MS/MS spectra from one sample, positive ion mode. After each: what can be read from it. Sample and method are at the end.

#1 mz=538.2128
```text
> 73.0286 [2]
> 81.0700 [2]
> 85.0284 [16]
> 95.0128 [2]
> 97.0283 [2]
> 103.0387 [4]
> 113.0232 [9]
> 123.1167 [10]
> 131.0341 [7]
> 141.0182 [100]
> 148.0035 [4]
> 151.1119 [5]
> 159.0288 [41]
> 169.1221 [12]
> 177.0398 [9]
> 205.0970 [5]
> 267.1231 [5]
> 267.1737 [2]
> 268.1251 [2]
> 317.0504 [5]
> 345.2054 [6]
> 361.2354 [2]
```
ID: Ion C22H36NO14+, likely [M+NH4]+ of C22H32O14; structure open. Confidence 0.98. Retention 3.8 min.
Fragment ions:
  345.2054 C21H29O4+
  317.0504 C12H13O10+
  267.1231 C14H19O5+
  177.0398 C6H9O6+
  169.1221 C10H17O2+
  159.0288 C6H7O5+
  151.1119 C10H15O+
  141.0182 C6H5O4+
  131.0341 C5H7O4+
  123.1167 C9H15+
  113.0232 C5H5O3+
  103.0387 C4H7O3+
  85.0284 C4H5O2+

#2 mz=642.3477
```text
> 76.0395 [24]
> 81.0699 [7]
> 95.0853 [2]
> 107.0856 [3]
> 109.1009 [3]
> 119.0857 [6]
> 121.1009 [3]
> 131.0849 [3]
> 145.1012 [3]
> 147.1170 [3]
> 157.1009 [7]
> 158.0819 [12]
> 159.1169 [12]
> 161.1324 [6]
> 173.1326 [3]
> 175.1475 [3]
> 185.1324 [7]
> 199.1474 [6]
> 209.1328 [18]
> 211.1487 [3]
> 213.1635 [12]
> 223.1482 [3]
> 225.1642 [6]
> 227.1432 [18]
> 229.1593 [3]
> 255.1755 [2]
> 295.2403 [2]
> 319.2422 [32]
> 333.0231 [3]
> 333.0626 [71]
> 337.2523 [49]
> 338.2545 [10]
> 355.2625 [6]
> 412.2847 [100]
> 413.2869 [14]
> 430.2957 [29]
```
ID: Ion C32H52NO12+, likely [M+H]+ of C32H51NO12; structure open. Class: Steroids and steroid derivatives. Confidence 0.96. Retention 3.6 min.
Fragment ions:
  430.2957 C26H40NO4+
  412.2847 C26H38NO3+
  355.2625 C24H35O2+
  337.2523 C24H33O+
  333.0626 C19H11NO5+•
  319.2422 C24H31+
  227.1432 C16H19O+
  225.1642 C17H21+
  213.1635 C16H21+
  209.1328 C16H17+
  199.1474 C15H19+
  185.1324 C14H17+
  161.1324 C12H17+
  159.1169 C12H15+
  158.0819 C7H12NO3+
  157.1009 C12H13+
  119.0857 C9H11+
  81.0699 C6H9+
  76.0395 C2H6NO2+
Candidates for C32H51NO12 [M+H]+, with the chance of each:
  CC(CCC(=O)NCC(=O)O)C1CCC2C3C(O)CC4CC(OC5OC(C(=O)O)C(O)C(O)C5O)CCC4(C)C3CC(O)C12C, p=0.43
  CC(CCC(=O)NCC(=O)O)C1CCC2C3CCC4CC(OC5OC(C(=O)O)C(O)C(O)C5O)CC(O)C4(C)C3CC(O)C12C, p=0.09
  not listed, p=0.48

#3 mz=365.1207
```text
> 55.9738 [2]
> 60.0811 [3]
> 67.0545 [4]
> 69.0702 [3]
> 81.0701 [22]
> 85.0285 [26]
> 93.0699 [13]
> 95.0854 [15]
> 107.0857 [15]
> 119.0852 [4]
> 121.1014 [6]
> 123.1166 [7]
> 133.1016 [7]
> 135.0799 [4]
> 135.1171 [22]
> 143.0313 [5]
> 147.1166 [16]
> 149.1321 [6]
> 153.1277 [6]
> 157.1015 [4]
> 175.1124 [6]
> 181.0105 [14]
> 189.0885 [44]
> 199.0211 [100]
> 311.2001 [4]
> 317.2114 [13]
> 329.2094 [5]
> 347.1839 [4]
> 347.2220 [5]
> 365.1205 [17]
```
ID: Ion C16H22NaO8+, likely [M+Na]+ of C16H22O8; structure open. Confidence 0.98. Retention 3.8 min.
Fragment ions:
  365.1205 C16H22NaO8+ (precursor)
  199.0211 C6H8NaO6+
  189.0885 C10H14NaO2+
  181.0105 C6H6NaO5+
  175.1124 C12H15O+
  157.1015 C12H13+
  153.1277 C10H17O+
  149.1321 C11H17+
  147.1166 C11H15+
  143.0313 C4H8NaO4+
  135.1171 C10H15+
  135.0799 C9H11O+
  133.1016 C10H13+
  123.1166 C9H15+
  121.1014 C9H13+
  107.0857 C8H11+
  95.0854 C7H11+
  93.0699 C7H9+
  85.0285 C4H5O2+
  81.0701 C6H9+
  67.0545 C5H7+

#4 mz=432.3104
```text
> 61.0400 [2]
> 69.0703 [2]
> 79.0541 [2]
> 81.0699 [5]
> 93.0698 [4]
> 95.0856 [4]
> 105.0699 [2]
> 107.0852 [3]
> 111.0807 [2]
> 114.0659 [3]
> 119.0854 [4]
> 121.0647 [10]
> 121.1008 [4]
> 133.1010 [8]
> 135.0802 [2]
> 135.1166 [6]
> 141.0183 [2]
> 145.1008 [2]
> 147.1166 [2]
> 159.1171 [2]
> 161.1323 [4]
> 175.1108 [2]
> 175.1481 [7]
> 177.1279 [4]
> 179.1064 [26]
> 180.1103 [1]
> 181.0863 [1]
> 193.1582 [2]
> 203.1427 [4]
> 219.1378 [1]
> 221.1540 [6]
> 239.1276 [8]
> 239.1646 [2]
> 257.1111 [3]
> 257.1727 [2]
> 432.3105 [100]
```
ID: Composition C26H42NO4+; not identified further. Confidence 0.99. Retention 3.6 min.
Fragment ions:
  432.3105 C26H42NO4+ (precursor)
  239.1646 C14H23O3+
  239.1276 C13H19O4+
  221.1540 C14H21O2+
  219.1378 C14H19O2+
  203.1427 C14H19O+
  193.1582 C13H21O+
  181.0863 C10H13O3+
  179.1064 C11H15O2+
  177.1279 C12H17O+
  175.1481 C13H19+
  175.1108 C12H15O+
  161.1323 C12H17+
  159.1171 C12H15+
  147.1166 C11H15+
  145.1008 C11H13+
  141.0183 C6H5O4+
  135.1166 C10H15+
  135.0802 C9H11O+
  133.1010 C10H13+
  121.1008 C9H13+
  121.0647 C8H9O+
  119.0854 C9H11+
  111.0807 C7H11O+
  107.0852 C8H11+
  105.0699 C8H9+
  95.0856 C7H11+
  93.0698 C7H9+
  81.0699 C6H9+
  79.0541 C6H7+
  69.0703 C5H9+

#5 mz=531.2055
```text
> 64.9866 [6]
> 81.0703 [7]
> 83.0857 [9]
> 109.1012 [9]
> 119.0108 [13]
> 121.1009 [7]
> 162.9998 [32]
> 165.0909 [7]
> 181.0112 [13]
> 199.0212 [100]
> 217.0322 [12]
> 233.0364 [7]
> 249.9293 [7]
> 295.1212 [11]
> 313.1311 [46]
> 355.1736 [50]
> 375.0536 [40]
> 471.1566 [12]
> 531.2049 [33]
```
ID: Ion C22H36NaO13+, likely [M+Na]+ of C22H36O13; structure open. Confidence 0.93. Retention 3.7 min.
Fragment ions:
  531.2049 C22H36NaO13+ (precursor)
  375.0536 C12H16NaO12+
  355.1736 C16H28NaO7+
  217.0322 C6H10NaO7+
  199.0212 C6H8NaO6+
  181.0112 C6H6NaO5+
  165.0909 C10H13O2+
  162.9998 C6H4NaO4+
  121.1009 C9H13+
  119.0108 C5H4NaO2+
  109.1012 C8H13+
  83.0857 C6H11+
  81.0703 C6H9+
  64.9866 HO4+

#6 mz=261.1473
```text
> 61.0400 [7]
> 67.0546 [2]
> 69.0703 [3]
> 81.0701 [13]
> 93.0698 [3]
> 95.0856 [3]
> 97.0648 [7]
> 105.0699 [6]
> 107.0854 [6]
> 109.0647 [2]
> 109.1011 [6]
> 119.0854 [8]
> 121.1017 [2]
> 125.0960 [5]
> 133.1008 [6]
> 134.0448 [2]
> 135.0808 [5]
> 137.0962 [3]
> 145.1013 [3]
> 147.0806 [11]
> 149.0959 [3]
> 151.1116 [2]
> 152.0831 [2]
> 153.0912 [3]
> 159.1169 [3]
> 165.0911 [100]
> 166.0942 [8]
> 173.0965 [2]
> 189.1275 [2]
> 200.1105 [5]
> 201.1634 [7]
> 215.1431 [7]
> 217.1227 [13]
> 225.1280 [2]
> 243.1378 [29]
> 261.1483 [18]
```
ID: Composition C16H21O3+; not identified further. Class: Benzopyrans. Confidence 1.00. Retention 3.9 min.
Fragment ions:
  261.1483 C16H21O3+ (precursor)
  243.1378 C16H19O2+
  217.1227 C14H17O2+
  215.1431 C15H19O+
  165.0911 C10H13O2+
  147.0806 C10H11O+
  135.0808 C9H11O+
  133.1008 C10H13+
  125.0960 C8H13O+
  119.0854 C9H11+
  109.1011 C8H13+
  107.0854 C8H11+
  105.0699 C8H9+
  97.0648 C6H9O+
  81.0701 C6H9+

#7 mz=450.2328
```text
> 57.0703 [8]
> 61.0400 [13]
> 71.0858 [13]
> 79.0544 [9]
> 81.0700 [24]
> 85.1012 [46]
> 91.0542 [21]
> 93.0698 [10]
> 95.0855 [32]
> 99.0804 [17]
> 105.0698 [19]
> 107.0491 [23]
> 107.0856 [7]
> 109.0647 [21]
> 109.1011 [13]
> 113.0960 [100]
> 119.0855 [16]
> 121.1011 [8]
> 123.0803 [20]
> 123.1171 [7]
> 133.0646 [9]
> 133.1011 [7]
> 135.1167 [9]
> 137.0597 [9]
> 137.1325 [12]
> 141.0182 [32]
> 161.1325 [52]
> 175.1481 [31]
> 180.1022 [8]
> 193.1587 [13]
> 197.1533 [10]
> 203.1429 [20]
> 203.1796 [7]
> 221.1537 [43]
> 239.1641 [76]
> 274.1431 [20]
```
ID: Ion C20H36NO10+, likely [M+NH4]+ of C20H32O10; structure open. Confidence 0.93. Retention 3.7 min.
Fragment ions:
  239.1641 C14H23O3+
  221.1537 C14H21O2+
  203.1796 C15H23+
  203.1429 C14H19O+
  197.1533 C12H21O2+
  193.1587 C13H21O+
  180.1022 C10H14NO2+
  175.1481 C13H19+
  161.1325 C12H17+
  141.0182 C6H5O4+
  137.1325 C10H17+
  137.0597 C8H9O2+
  135.1167 C10H15+
  133.1011 C10H13+
  133.0646 C9H9O+
  123.1171 C9H15+
  123.0803 C8H11O+
  121.1011 C9H13+
  119.0855 C9H11+
  113.0960 C7H13O+
  109.1011 C8H13+
  109.0647 C7H9O+
  107.0856 C8H11+
  107.0491 C7H7O+
  105.0698 C8H9+
  99.0804 C6H11O+
  95.0855 C7H11+
  93.0698 C7H9+
  91.0542 C7H7+
  85.1012 C6H13+
  81.0700 C6H9+
  79.0544 C6H7+
  71.0858 C5H11+
  57.0703 C4H9+

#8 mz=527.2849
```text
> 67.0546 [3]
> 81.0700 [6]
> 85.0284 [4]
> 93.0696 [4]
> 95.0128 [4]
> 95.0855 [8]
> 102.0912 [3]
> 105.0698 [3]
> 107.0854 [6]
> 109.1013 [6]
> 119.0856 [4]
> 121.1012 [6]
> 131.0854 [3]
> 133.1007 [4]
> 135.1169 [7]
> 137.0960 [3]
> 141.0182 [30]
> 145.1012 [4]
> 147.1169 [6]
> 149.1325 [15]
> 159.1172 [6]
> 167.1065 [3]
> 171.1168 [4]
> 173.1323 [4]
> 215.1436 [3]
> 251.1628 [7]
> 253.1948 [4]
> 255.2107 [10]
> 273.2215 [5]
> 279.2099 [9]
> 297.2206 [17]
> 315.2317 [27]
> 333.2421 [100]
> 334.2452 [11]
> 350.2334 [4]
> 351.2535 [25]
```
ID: Ion C27H43O10+, likely [M+H]+ of C27H42O10; structure open. Class: Steroids and steroid derivatives. Confidence 0.95. Retention 4.0 min.
Fragment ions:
  351.2535 C21H35O4+
  333.2421 C21H33O3+
  315.2317 C21H31O2+
  297.2206 C21H29O+
  279.2099 C21H27+
  273.2215 C19H29O+
  255.2107 C19H27+
  253.1948 C19H25+
  159.1172 C12H15+
  149.1325 C11H17+
  147.1169 C11H15+
  145.1012 C11H13+
  141.0182 C6H5O4+
  135.1169 C10H15+
  133.1007 C10H13+
  121.1012 C9H13+
  119.0856 C9H11+
  109.1013 C8H13+
  107.0854 C8H11+
  95.0855 C7H11+
  95.0128 C5H3O2+
  93.0696 C7H9+
  85.0284 C4H5O2+
  81.0700 C6H9+
Candidates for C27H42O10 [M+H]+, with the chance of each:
  CC12CC(=O)C3C(CCC4CC(OC5OC(C(=O)O)C(O)C(O)C5O)CCC43C)C1CCC2C(O)CO, p=0.08
  CC12CCC(O)CC1CCC1C2CCC2(C)C1CCC2(O)C(=O)COC1OC(C(=O)O)C(O)C(O)C1O, p=0.04
  not listed, p=0.88

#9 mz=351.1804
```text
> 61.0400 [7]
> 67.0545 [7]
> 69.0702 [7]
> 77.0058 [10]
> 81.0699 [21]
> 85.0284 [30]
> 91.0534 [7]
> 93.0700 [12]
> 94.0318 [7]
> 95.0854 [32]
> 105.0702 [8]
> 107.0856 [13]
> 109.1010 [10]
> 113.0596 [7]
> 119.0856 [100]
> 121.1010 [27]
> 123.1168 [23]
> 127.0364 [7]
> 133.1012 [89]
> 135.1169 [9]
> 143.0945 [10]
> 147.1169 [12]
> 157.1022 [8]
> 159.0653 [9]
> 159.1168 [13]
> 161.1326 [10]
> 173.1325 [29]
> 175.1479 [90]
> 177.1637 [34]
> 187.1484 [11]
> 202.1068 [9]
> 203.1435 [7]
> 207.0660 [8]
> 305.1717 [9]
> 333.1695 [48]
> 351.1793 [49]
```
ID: Composition C19H27O6+; not identified further. Confidence 0.91. Retention 3.5 min.
Fragment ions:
  351.1793 C19H27O6+ (precursor)
  333.1695 C19H25O5+
  207.0660 C11H11O4+
  203.1435 C14H19O+
  187.1484 C14H19+
  177.1637 C13H21+
  175.1479 C13H19+
  173.1325 C13H17+
  161.1326 C12H17+
  159.1168 C12H15+
  159.0653 C7H11O4+
  147.1169 C11H15+
  135.1169 C10H15+
  133.1012 C10H13+
  123.1168 C9H15+
  121.1010 C9H13+
  119.0856 C9H11+
  113.0596 C6H9O2+
  109.1010 C8H13+
  107.0856 C8H11+
  105.0702 C8H9+
  95.0854 C7H11+
  93.0700 C7H9+
  91.0534 C7H7+
  85.0284 C4H5O2+
  81.0699 C6H9+
  69.0702 C5H9+
  67.0545 C5H7+

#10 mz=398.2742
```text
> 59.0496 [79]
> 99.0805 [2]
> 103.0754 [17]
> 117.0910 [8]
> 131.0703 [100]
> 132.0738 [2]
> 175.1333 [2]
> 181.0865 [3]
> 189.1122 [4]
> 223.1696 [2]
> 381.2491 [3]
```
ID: Ion C18H40NO8+, likely [M+NH4]+ of C18H36O8; structure open. Class: Organooxygen compounds. Confidence 0.99. Retention 3.9 min.
Fragment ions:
  131.0703 C6H11O3+
  117.0910 C6H13O2+
  103.0754 C5H11O2+
  59.0496 C3H7O+
Candidates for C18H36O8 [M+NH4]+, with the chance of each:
  CC(O)COC(C)COC(C)COC(C)COC(C)COC(C)C(=O)O (in silico), p=0.20
  CC(O)COC(C)COC(C)COC(C)C(=O)OC(C)COC(C)CO, p=0.03
  not listed, p=0.77

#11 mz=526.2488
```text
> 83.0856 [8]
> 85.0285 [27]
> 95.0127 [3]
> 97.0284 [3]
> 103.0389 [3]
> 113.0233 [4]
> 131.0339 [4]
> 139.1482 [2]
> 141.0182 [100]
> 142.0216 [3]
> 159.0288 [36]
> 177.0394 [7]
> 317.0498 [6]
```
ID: Ion C22H40NO13+, likely [M+NH4]+ of C22H36O13; structure open. Confidence 0.95. Retention 3.6 min.
Fragment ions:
  177.0394 C6H9O6+
  159.0288 C6H7O5+
  141.0182 C6H5O4+
  131.0339 C5H7O4+
  85.0285 C4H5O2+
  83.0856 C6H11+

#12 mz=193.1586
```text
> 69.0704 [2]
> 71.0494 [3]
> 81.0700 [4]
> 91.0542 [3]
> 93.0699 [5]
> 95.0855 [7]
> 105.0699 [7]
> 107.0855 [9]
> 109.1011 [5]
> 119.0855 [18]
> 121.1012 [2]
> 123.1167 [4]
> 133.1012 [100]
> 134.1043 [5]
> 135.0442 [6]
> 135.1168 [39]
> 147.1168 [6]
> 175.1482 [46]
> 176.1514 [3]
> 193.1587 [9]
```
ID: Ion C13H21O+, likely [M+H]+ of C13H20O; structure open. Confidence 0.77. Retention 3.6 min.
Fragment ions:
  193.1587 C13H21O+ (precursor)
  175.1482 C13H19+
  147.1168 C11H15+
  135.1168 C10H15+
  133.1012 C10H13+
  123.1167 C9H15+
  119.0855 C9H11+
  109.1011 C8H13+
  107.0855 C8H11+
  105.0699 C8H9+
  95.0855 C7H11+
  93.0699 C7H9+
  81.0700 C6H9+
Candidates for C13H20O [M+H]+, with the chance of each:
  Ionone, CC(=O)C=CC1C(C)=CCCC1(C)C, p=0.09
  1-(3-methyl-6-prop-1-en-2-ylcyclohex-2-en-1-yl)propan-2-one, C=C(C)C1CCC(C)=CC1CC(C)=O, p=0.05
  pseudoionone, CC(=O)C=CC=C(C)CCC=C(C)C, p=0.04
  not listed, p=0.82

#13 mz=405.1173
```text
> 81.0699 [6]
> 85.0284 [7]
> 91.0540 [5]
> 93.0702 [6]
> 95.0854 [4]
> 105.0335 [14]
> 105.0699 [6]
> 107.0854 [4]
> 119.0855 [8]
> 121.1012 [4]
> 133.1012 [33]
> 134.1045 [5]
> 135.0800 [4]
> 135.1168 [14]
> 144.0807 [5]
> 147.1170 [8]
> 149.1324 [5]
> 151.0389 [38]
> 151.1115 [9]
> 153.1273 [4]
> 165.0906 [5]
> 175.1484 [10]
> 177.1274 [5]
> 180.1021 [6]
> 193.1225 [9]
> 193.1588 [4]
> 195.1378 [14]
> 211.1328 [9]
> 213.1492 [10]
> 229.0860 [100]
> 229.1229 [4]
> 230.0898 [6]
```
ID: Ion C20H21O9+, likely [M+H]+ of C20H20O9; structure open. Confidence 0.97. Retention 3.7 min.
Fragment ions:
  229.1229 C15H17O2+
  229.0860 C14H13O3+
  193.1225 C12H17O2+
  177.1274 C12H17O+
  165.0906 C10H13O2+
  151.1115 C10H15O+
  151.0389 C8H7O3+
  147.1170 C11H15+
  135.1168 C10H15+
  133.1012 C10H13+
  119.0855 C9H11+
  107.0854 C8H11+
  105.0699 C8H9+
  105.0335 C7H5O+
  93.0702 C7H9+
  91.0540 C7H7+
  85.0284 C4H5O2+
  81.0699 C6H9+
Candidates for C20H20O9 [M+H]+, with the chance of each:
  COc1ccc(C(=O)c2ccccc2)c(OC2OC(C(=O)O)C(O)C(O)C2O)c1 (in silico), p=0.18
  not listed, p=0.82

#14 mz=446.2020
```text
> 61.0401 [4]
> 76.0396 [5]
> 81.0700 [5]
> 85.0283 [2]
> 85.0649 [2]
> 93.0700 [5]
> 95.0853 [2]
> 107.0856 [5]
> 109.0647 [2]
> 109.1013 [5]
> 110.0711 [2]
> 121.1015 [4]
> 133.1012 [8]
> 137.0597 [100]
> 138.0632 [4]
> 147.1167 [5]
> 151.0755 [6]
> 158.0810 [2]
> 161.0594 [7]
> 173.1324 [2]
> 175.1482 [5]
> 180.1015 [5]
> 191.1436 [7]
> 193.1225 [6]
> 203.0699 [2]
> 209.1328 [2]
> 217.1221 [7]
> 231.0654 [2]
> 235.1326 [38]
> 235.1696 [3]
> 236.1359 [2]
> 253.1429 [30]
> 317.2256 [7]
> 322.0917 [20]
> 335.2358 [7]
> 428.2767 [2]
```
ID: Ion C20H32NO10+, likely [M+NH4]+ of C20H28O10; structure open. Confidence 0.93. Retention 3.6 min.
Fragment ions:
  253.1429 C14H21O4+
  235.1326 C14H19O3+
  217.1221 C14H17O2+
  193.1225 C12H17O2+
  191.1436 C13H19O+
  180.1015 C10H14NO2+
  175.1482 C13H19+
  161.0594 C10H9O2+
  151.0755 C9H11O2+
  147.1167 C11H15+
  137.0597 C8H9O2+
  133.1012 C10H13+
  109.1013 C8H13+
  107.0856 C8H11+
  93.0700 C7H9+
  81.0700 C6H9+

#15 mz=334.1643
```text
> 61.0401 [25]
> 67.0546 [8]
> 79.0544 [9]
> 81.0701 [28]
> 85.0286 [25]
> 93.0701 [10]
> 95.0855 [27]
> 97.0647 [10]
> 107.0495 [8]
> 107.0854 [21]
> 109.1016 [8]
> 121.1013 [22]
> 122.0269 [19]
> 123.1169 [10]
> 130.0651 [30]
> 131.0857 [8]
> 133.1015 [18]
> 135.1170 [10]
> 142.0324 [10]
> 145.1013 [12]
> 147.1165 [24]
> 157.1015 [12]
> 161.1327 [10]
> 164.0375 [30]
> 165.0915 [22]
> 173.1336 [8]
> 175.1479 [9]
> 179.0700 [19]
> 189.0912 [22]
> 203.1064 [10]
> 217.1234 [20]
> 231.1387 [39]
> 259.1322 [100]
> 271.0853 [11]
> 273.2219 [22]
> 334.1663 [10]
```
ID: Composition C18H24NO5+; not identified further. Confidence 0.97. Retention 3.8 min.
Fragment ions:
  334.1663 C18H24NO5+ (precursor)
  259.1322 C16H19O3+
  231.1387 C15H19O2+
  203.1064 C13H15O2+
  189.0912 C12H13O2+
  179.0700 C10H11O3+
  175.1479 C13H19+
  165.0915 C10H13O2+
  161.1327 C12H17+
  157.1015 C12H13+
  147.1165 C11H15+
  145.1013 C11H13+
  135.1170 C10H15+
  133.1015 C10H13+
  131.0857 C10H11+
  130.0651 C9H8N+
  123.1169 C9H15+
  121.1013 C9H13+
  109.1016 C8H13+
  107.0854 C8H11+
  107.0495 C7H7O+
  97.0647 C6H9O+
  95.0855 C7H11+
  93.0701 C7H9+
  85.0286 C4H5O2+
  81.0701 C6H9+
  79.0544 C6H7+
  67.0546 C5H7+

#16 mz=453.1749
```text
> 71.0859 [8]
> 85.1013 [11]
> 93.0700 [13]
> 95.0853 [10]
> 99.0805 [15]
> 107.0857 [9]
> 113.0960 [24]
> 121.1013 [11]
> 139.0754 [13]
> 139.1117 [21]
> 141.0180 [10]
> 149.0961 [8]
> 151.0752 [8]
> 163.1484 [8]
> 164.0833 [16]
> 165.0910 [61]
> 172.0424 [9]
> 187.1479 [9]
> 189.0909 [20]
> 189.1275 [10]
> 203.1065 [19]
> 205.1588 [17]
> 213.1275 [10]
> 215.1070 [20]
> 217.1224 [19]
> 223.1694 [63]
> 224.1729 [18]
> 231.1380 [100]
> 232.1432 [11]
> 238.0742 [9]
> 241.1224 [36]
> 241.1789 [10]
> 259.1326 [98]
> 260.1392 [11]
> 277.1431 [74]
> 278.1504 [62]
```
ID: Ion C22H29O10+, likely [M+H]+ of C22H28O10; structure open. Confidence 0.80. Retention 3.9 min.
Fragment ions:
  278.1504 C16H22O4+•
  277.1431 C16H21O4+
  259.1326 C16H19O3+
  241.1789 C14H25O3+
  241.1224 C16H17O2+
  231.1380 C15H19O2+
  223.1694 C14H23O2+
  217.1224 C14H17O2+
  215.1070 C14H15O2+
  213.1275 C15H17O+
  205.1588 C14H21O+
  203.1065 C13H15O2+
  189.1275 C13H17O+
  189.0909 C12H13O2+
  187.1479 C14H19+
  165.0910 C10H13O2+
  164.0833 C10H12O2+•
  163.1484 C12H19+
  151.0752 C9H11O2+
  149.0961 C10H13O+
  141.0180 C6H5O4+
  139.1117 C9H15O+
  139.0754 C8H11O2+
  121.1013 C9H13+
  113.0960 C7H13O+
  107.0857 C8H11+
  99.0805 C6H11O+
  95.0853 C7H11+
  93.0700 C7H9+
  85.1013 C6H13+
  71.0859 C5H11+

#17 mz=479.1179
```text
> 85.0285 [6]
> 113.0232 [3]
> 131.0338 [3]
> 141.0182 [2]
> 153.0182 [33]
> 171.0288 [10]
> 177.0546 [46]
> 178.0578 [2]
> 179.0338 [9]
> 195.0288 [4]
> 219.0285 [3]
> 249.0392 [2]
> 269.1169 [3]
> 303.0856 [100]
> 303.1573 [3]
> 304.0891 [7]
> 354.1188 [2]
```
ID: Composition C22H23O12+; not identified further. Class: Flavonoids. Confidence 1.00. Retention 3.5 min.
Fragment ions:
  303.0856 C16H15O6+
  179.0338 C9H7O4+
  177.0546 C10H9O3+
  171.0288 C7H7O5+
  153.0182 C7H5O4+
  85.0285 C4H5O2+

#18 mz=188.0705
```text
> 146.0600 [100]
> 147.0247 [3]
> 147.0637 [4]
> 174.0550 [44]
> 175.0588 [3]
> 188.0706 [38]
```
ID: Composition C11H10NO2+; not identified further. Confidence 1.00. Retention 3.8 min.
Fragment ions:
  188.0706 C11H10NO2+ (precursor)
  174.0550 C10H8NO2+
  146.0600 C9H8NO+

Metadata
Species: Homo sapiens
Mass spectrometer: Q Exactive
Sample: material: urine; method: C18 RP-UHPLC, positive mode, Q Exactive
Title: IIN - Seed Urine Data
